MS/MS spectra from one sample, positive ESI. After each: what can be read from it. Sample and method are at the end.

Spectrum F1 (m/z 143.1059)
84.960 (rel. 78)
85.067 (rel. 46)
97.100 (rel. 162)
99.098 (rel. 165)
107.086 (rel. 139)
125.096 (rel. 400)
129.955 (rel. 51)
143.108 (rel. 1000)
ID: Likely formula C8H14O2 ([M+H]+, ion C8H15O2+). Class: Lactones. RT 1.3 min.
Annotated peaks: 97.100 C7H13+ loss of CH2O2 | 107.086 C8H11+ loss of 2 H2O | 125.096 C8H13O+ loss of H2O | 143.108 C8H15O2+ precursor
Possible structures for C8H14O2 [M+H]+ (probability): CCCC1CCCC(=O)O1, p=21% | gamma-Octanolactone, CCCCC1CCC(=O)O1, p=12% | something else, p=67%

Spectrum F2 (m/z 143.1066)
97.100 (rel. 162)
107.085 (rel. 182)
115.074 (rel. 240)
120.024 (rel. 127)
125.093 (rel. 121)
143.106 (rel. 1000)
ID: Likely formula C8H14O2 ([M+H]+, ion C8H15O2+). RT 1.5 min.
Annotated peaks: 97.100 C7H13+ loss of CH2O2 | 107.085 C8H11+ loss of 2 H2O | 115.074 C6H11O2+ loss of C2H4 | 143.106 C8H15O2+ precursor
Possible structures for C8H14O2 [M+H]+ (probability): CCCC1CCCC(=O)O1, p=34% | gamma-Octanolactone, CCCCC1CCC(=O)O1, p=6% | 5,5-dimethyloxepan-2-one, CC1(C)CCOC(=O)CC1, p=5% | something else, p=55%

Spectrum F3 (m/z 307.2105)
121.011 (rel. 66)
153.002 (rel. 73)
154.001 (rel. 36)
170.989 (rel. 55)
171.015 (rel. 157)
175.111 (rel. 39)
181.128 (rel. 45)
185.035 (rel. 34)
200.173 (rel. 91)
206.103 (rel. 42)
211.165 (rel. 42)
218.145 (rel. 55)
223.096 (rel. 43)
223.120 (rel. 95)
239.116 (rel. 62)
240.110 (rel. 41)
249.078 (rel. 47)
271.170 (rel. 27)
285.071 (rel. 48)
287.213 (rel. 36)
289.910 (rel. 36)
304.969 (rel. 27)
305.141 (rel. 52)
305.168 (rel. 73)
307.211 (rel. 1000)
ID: No confident match or formula. RT 1.7 min.

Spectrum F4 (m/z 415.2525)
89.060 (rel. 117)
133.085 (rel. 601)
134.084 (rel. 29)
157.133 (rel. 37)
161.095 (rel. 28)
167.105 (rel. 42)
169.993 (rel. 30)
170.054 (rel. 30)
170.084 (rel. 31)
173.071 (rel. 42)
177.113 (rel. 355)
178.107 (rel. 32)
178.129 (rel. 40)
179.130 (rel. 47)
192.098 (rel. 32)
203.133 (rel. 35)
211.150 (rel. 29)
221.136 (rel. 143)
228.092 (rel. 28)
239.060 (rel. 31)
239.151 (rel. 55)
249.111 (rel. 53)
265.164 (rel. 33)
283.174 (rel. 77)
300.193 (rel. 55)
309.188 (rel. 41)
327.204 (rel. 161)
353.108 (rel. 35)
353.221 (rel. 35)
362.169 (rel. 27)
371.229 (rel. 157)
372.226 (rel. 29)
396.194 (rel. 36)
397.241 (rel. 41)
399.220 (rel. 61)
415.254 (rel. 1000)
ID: Tentative: Nonaethylene glycol (C18H38O10, [M+H]+), OCCOCCOCCOCCOCCOCCOCCOCCOCCO, or a close isomer. Compound class: Organic oxygen compounds > Organooxygen compounds. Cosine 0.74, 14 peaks. RT 2.6 min.
Annotated peaks: 89.060 C4H9O2+ | 133.085 C6H13O3+ | 177.113 C8H17O4+ | 265.164 C12H25O6+ | 283.174 C12H27O7+ | 371.229 C16H35O9+ loss of C2H4O | 397.241 C18H37O9+ loss of H2O | 415.254 C18H39O10+ precursor

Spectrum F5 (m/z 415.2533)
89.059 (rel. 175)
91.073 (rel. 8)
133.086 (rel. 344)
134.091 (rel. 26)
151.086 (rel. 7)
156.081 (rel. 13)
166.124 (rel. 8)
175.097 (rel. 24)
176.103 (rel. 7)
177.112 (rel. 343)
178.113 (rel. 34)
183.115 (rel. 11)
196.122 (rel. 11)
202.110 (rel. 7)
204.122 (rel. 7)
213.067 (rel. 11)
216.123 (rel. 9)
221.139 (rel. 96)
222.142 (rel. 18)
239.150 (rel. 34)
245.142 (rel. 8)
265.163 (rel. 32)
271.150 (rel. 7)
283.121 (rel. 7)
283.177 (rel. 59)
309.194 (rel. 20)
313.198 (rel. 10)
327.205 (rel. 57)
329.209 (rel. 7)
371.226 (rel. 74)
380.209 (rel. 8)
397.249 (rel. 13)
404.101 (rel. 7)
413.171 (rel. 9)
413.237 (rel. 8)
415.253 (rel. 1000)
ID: Nonaethylene glycol, C18H38O10, [M+H]+, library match (level 2). SMILES OCCOCCOCCOCCOCCOCCOCCOCCOCCO. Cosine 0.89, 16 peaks. RT 2.6 min.
Annotated peaks: 89.059 C4H9O2+ (piece *CCOCCO) | 133.086 C6H13O3+ (piece *CCOCCOCCO) | 175.097 C8H15O4+ | 177.112 C8H17O4+ (piece *CCOCCOCCOCCO) | 221.139 C10H21O5+ (piece *CCOCCOCCOCCOCCO) | 239.150 C10H23O6+ (piece *OCCOCCOCCOCCOCCO) | 265.163 C12H25O6+ (piece *CCOCCOCCOCCOCCOCCO) | 371.226 C16H35O9+ loss of C2H4O | 415.253 C18H39O10+ precursor

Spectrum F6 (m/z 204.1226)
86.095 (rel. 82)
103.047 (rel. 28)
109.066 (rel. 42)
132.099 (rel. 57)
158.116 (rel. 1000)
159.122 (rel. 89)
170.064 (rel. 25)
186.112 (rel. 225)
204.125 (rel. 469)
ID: Composition C9H18NO4+; not identified further. RT 2.6 min.
Annotated peaks: 86.095 C5H12N+ | 158.116 C8H16NO2+ loss of CH2O2 | 186.112 C9H16NO3+ loss of H2O | 204.125 C9H18NO4+ precursor

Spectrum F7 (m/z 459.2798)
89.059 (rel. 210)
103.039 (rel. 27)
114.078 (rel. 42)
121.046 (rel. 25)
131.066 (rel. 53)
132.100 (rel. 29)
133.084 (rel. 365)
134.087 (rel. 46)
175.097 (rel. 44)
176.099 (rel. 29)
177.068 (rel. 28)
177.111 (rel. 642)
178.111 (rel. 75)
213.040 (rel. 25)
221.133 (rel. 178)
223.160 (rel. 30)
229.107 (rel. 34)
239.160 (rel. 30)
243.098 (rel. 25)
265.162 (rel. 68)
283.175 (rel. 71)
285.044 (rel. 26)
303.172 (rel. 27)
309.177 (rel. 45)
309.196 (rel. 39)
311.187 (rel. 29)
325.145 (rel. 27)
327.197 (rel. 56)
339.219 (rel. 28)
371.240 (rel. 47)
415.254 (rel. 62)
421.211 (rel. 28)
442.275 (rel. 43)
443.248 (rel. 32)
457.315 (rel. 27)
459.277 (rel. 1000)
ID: decaethylene glycol, OCCOCCOCCOCCOCCOCCOCCOCCOCCOCCO; C20H42O11, [M+H]+. No standard was run. RT 2.7 min.
Annotated peaks: 89.059 C4H9O2+ (piece *CCOCCO) | 103.039 C4H7O3+ | 175.097 C8H15O4+ | 177.068 C14H9+ | 177.111 C8H17O4+ (piece *CCOCCOCCOCCO) | 221.133 C17H17+ | 229.107 C11H17O5+ | 283.175 C12H27O7+ (piece *OCCOCCOCCOCCOCCOCCO) | 311.187 C17H27O5+ | 415.254 C18H39O10+ loss of C2H4O | 443.248 C19H39O11+ loss of CH4 | 459.277 C20H43O11+ precursor
Possible structures for C20H42O11 [M+H]+ (probability): decaethylene glycol, OCCOCCOCCOCCOCCOCCOCCOCCOCCOCCO, p=91% | something else, p=9%

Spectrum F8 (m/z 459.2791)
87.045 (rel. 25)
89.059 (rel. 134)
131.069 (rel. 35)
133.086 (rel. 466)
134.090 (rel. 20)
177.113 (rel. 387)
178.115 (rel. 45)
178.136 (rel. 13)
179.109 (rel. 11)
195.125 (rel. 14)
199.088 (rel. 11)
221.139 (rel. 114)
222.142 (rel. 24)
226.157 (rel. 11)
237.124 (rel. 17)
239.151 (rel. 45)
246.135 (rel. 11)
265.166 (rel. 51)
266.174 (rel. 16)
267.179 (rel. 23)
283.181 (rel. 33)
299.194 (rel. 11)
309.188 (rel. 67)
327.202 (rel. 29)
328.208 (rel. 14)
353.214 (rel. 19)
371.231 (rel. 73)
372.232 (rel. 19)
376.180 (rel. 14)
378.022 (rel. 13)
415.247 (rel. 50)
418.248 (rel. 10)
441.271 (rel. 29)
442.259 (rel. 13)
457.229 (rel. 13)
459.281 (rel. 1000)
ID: Formula C20H42O11, ion [M+H]+. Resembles decaethylene glycol (OCCOCCOCCOCCOCCOCCOCCOCCOCCOCCO) but not peak for peak; possibly an isomer. Class: Organic oxygen compounds / Organooxygen compounds. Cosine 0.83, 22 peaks. RT 2.7 min.
Annotated peaks: 87.045 C4H7O2+ | 89.059 C4H9O2+ | 131.069 C6H11O3+ | 133.086 C6H13O3+ | 177.113 C8H17O4+ | 221.139 C10H21O5+ | 265.166 C12H25O6+ | 267.179 C12H27O6+ | 327.202 C14H31O8+ | 353.214 C16H33O8+ | 441.271 C20H41O10+ loss of H2O | 459.281 C20H43O11+ precursor

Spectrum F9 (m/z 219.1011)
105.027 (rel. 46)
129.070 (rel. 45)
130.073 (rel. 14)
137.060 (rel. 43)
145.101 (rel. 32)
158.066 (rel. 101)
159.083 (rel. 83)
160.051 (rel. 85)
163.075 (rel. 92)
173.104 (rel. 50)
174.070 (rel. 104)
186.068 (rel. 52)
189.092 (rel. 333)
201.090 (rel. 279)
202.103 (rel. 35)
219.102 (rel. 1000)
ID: Composition C13H15O3+; not identified further. RT 2.8 min.
Annotated peaks: 129.070 C10H9+ loss of C3H6O3 | 137.060 C8H9O2+ loss of C5H6O | 145.101 C11H13+ loss of C2H2O3 | 163.075 C10H11O2+ loss of C3H4O | 189.092 C12H13O2+ loss of CH2O | 201.090 C13H13O2+ loss of H2O | 219.102 C13H15O3+ precursor

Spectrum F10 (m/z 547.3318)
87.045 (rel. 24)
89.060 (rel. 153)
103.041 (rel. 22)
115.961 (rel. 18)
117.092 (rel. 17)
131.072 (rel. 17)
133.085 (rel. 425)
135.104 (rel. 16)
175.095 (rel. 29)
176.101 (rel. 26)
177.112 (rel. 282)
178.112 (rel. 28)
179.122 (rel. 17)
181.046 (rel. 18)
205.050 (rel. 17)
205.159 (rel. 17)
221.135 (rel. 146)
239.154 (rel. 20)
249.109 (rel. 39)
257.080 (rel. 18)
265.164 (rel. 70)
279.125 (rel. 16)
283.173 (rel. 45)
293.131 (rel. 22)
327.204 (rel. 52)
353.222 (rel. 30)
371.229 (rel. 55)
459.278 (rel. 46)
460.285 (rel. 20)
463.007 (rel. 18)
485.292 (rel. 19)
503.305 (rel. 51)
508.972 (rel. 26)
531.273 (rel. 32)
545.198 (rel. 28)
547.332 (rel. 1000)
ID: Composition C24H51O13+; not identified further. Class: Organooxygen compounds. RT 2.9 min.
Annotated peaks: 87.045 C4H7O2+ | 89.060 C4H9O2+ | 117.092 C6H13O2+ | 133.085 C6H13O3+ | 177.112 C8H17O4+ | 205.159 C14H21O+ | 257.080 C15H13O4+ | 265.164 C12H25O6+ | 283.173 C12H27O7+ | 371.229 C16H35O9+ | 459.278 C20H43O11+ loss of C4H8O2 | 485.292 C22H45O11+ loss of C2H6O2 | 503.305 C22H47O12+ loss of C2H4O | 547.332 C24H51O13+ precursor

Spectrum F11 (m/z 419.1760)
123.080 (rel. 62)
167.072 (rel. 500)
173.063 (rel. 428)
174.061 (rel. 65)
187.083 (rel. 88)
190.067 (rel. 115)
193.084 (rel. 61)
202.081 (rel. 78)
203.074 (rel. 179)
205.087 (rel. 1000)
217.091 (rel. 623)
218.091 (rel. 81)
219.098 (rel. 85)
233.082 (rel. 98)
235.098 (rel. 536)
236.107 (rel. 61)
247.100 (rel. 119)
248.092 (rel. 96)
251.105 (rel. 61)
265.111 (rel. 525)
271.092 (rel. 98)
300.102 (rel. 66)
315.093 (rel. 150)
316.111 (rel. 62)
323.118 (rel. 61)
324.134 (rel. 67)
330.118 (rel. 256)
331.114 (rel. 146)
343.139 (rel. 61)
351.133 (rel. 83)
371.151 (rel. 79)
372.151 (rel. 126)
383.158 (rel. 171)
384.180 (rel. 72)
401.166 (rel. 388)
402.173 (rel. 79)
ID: Formula C22H24F2N2O4 ([M+H]+), rings plus double bonds: 11. No structure assigned. RT 3.0 min.
Annotated peaks: 123.080 C8H11O+ | 167.072 C6H12FO4+ | 173.063 C5H11F2O4+ | 235.098 C13H15O4+ | 248.092 C13H14NO4+ | 251.105 C17H15O2+ | 315.093 C17H13F2N2O2+ | 331.114 C19H17F2O3+ loss of C3H8N2O | 351.133 C21H17F2N2O+ loss of CH8O3 | 383.158 C22H21F2N2O2+ loss of 2 H2O | 401.166 C22H23F2N2O3+ loss of H2O

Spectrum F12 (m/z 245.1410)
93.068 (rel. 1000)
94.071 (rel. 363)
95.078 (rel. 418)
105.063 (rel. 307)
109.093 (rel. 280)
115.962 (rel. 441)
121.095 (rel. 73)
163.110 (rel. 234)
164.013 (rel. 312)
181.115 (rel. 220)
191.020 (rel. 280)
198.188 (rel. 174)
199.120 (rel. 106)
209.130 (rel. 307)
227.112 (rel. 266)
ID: Not annotated. RT 3.2 min.

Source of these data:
Source: Homo sapiens
Acquired on: maXis
Preparation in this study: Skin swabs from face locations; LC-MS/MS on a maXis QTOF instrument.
Material: facial skin swab
Treatment: no cleanser (washout, water only)
Time: end of washout, week 4
Dataset: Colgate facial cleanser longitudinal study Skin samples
